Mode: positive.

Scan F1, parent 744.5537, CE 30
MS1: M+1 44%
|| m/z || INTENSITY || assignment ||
|| 184.073 || 100 || C5H15NO4P+ ||
Best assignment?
C41H79NO8P+; most likely C41H78NO8P as [M+H]+. No structure assigned. Confidence 1.00. RT 9.5 min.

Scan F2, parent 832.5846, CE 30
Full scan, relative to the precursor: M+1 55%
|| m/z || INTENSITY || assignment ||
|| 184.073 || 100 || C5H15NO4P+ ||
Annotation?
C48H83NO8P+; most likely C48H82NO8P as [M+H]+. No structure assigned. Confidence 0.99. RT 9.5 min.

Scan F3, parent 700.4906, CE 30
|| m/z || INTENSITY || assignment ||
|| 95.085 || 21 || C7H11+ ||
|| 135.118 || 27 ||  ||
|| 219.747 || 21 ||  ||
|| 219.774 || 20 ||  ||
|| 559.472 || 100 || C36H63O4+ (C2H8NO4P lost) ||
Which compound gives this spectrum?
Level 3: PE 33:3 | C38H70NO8P | [M+H]+. RT 9.5 min.

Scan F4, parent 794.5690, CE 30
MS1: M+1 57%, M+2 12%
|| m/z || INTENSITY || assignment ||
|| 184.073 || 100 || C5H15NO4P+ ||
Best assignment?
C45H81NO8P+; most likely C45H80NO8P as [M+H]+. No structure assigned. Likely class: Glycerophospholipids. Confidence 1.00. RT 9.5 min.

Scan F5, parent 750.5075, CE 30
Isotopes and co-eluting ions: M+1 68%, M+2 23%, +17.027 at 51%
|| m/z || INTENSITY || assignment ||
|| 82.946 || 18 ||  ||
|| 93.070 || 19 || C7H9+ ||
|| 96.975 || 18 ||  ||
|| 97.952 || 15 ||  ||
|| 131.086 || 16 || C10H11+ ||
|| 203.844 || 21 ||  ||
|| 313.919 || 17 ||  ||
|| 325.273 || 53 || C20H37O3+ ||
|| 417.723 || 17 ||  ||
|| 531.562 || 17 ||  ||
|| 585.278 || 17 ||  ||
|| 609.489 || 100 ||  ||
|| 610.505 || 24 ||  ||
What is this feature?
Level 3: PE 37:6 | C42H72NO8P | [M+H]+. RT 9.6 min.

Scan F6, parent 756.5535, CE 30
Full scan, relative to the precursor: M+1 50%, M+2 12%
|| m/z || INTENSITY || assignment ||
|| 184.073 || 100 || C5H15NO4P+ ||
What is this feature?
C42H79NO8P+; most likely C42H78NO8P as [M+H]+. No structure assigned. Confidence 0.98. RT 9.6 min.

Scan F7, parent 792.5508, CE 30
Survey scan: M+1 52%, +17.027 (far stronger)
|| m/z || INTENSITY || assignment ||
|| 184.073 || 100 || C5H15NO4P+ ||
What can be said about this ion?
Composition C45H79NO8P+; not identified further. Confidence 0.99. RT 9.6 min.

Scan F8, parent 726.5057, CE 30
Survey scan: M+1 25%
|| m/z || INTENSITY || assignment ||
|| 95.086 || 7 || C7H11+ ||
|| 121.101 || 8 || C9H13+ ||
|| 163.013 || 8 ||  ||
|| 294.982 || 8 ||  ||
|| 507.579 || 8 ||  ||
|| 585.486 || 100 || C38H65O4+ (C2H8NO4P lost) ||
|| 586.493 || 10 || C38H66O4+• ||
Annotation?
Lipid: PE 35:4 (C40H72NO8P, [M+H]+). RT 9.6 min.

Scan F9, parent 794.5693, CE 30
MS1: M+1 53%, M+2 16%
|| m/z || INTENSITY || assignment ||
|| 184.073 || 100 || C5H15NO4P+ ||
Which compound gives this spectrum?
C45H81NO8P+; most likely C45H80NO8P as [M+H]+. No structure assigned. Confidence 1.00. RT 9.6 min.

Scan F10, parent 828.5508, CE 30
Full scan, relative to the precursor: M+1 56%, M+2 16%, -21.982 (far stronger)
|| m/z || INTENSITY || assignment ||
|| 146.982 || 54 || C2H5NaO4P+ ||
|| 184.073 || 4 ||  ||
|| 339.289 || 6 || C21H39O3+ ||
|| 623.502 || 11 || C41H67O4+ ||
|| 645.485 || 100 ||  ||
|| 646.489 || 6 ||  ||
|| 769.477 || 30 || C43H71NaO8P+ (C3H9N lost) ||
|| 828.549 || 15 || precursor ||
Which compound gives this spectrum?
C46H80NNaO8P+; most likely C46H80NO8P as [M+Na]+. No structure assigned. Likely class: Glycerophospholipids. Confidence 0.97. RT 9.4 min.

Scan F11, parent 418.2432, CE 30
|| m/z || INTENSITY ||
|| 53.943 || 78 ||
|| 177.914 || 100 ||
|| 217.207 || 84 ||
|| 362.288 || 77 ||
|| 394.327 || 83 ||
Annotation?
Unknown. RT 9.5 min.

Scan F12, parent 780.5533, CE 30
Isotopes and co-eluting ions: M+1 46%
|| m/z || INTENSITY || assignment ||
|| 184.073 || 100 || C5H15NO4P+ ||
Which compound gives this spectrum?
C44H79NO8P+; most likely C44H78NO8P as [M+H]+. No structure assigned. Confidence 1.00. RT 9.5 min.

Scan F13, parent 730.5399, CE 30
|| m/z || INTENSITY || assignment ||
|| 184.053 || 6 ||  ||
|| 184.073 || 100 || C5H15NO4P+ ||
Identity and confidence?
PC 32:2, C40H76NO8P, [M+H]+; phosphatidylcholine by its class-specific fragments. Sum composition; the individual chains are not resolved. RT 9.5 min.

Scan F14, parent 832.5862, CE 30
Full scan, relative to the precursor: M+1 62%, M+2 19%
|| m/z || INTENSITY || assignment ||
|| 184.073 || 100 || C5H15NO4P+ ||
What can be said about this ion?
C48H83NO8P+; most likely C48H82NO8P as [M+H]+. No structure assigned. Confidence 0.99. RT 9.6 min.

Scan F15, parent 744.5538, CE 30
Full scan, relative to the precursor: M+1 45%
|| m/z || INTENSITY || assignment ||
|| 184.073 || 100 || C5H15NO4P+ ||
Best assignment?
C41H79NO8P+; most likely C41H78NO8P as [M+H]+. No structure assigned. Confidence 1.00. RT 9.6 min.

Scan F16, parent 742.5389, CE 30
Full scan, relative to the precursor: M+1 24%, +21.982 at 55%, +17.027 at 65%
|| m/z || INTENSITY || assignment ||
|| 95.086 || 15 || C7H11+ ||
|| 170.058 || 34 || C4H13NO4P+ ||
|| 184.073 || 33 || C5H15NO4P+ ||
|| 231.291 || 9 ||  ||
|| 265.855 || 10 ||  ||
|| 412.387 || 9 ||  ||
|| 520.263 || 11 ||  ||
|| 573.487 || 100 || C37H65O4+ (C4H12NO4P lost) ||
What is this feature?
C41H77NO8P+; most likely C41H76NO8P as [M+H]+. No structure assigned. Likely class: Glycerophospholipids. Confidence 0.97. RT 9.6 min.

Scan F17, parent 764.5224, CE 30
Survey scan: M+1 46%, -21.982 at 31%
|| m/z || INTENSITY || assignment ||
|| 81.070 || 9 || C6H9+ ||
|| 91.054 || 9 || C7H7+ ||
|| 93.070 || 8 || C7H9+ ||
|| 95.085 || 9 || C7H11+ ||
|| 107.085 || 7 || C8H11+ ||
|| 109.101 || 9 || C8H13+ ||
|| 121.101 || 8 || C9H13+ ||
|| 126.069 || 6 ||  ||
|| 129.964 || 6 ||  ||
|| 161.132 || 6 || C12H17+ ||
|| 364.235 || 6 ||  ||
|| 404.237 || 7 || C30H30N+ ||
|| 623.503 || 100 || C41H67O4+ (C2H8NO4P lost) ||
Which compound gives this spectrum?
phosphatidylethanolamine; PE 38:6; C43H74NO8P; [M+H]+. Only the total of carbons and double bonds is known. RT 9.5 min.

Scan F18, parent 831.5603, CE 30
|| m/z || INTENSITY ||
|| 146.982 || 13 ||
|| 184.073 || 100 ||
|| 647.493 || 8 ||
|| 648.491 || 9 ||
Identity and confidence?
No annotation. RT 9.5 min.

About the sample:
Organism or sample type: Caenorhabditis elegans
Instrument: Thermo Orbitrap ID-X Tribrid
Study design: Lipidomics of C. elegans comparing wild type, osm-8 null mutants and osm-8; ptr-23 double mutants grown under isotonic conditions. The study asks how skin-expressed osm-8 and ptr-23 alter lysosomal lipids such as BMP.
Material: whole worms (day 1 adults)
Medium: NGM plates with OP50, 51 mM NaCl
Time: day 1 adult
Genotype: wild type
Method: positive mode lipidomics, C18
Dataset: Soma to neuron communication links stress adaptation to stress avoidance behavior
